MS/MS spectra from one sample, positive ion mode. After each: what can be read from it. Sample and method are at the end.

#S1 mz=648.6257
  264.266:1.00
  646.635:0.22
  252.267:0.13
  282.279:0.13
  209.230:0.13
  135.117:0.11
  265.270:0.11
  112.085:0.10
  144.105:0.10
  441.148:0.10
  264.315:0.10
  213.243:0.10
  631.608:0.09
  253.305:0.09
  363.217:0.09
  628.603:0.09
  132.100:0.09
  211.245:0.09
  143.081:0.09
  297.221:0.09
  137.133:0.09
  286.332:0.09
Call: Cer 18:1;O2/24:1, C42H81NO3, [M+H]+; ceramide by its class-specific fragments. Retention 10.0 min.
Fragment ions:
  132.100 = C6H14NO2+
  135.117 = C10H15+
  137.133 = C10H17+
  252.267 = C17H34N+
  264.266 = C18H34N+
  282.279 = C18H36NO+

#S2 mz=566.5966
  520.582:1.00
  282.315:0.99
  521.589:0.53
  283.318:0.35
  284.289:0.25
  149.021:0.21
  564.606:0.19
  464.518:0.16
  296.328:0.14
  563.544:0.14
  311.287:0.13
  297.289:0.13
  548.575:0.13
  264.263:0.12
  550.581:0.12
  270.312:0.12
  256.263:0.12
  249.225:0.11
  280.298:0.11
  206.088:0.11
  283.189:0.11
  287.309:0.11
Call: Unassigned. Retention 10.1 min.

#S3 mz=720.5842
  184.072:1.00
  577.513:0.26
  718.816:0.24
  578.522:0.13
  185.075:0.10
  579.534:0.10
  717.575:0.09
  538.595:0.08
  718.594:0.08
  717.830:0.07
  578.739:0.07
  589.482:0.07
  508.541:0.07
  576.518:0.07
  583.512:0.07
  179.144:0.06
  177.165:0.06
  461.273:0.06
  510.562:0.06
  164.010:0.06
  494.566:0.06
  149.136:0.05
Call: Level 3: PC O-32:0 | C40H82NO7P | [M+H]+. Retention 10.3 min.
Fragment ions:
  164.010 = C4H7NO4P+
  494.566 = C34H72N+
  508.541 = C34H70NO+
  510.562 = C34H72NO+
  577.513 = C37H69O4+
  578.522 = C33H73NO4P+
  579.534 = C37H71O4+

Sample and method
Mass spectrometer: maXis
Study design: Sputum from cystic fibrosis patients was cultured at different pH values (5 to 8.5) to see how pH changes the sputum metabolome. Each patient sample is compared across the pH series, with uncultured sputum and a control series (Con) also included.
Run details: run type: blank
Project: WinCF pH Experiment Dec 2015
Accession: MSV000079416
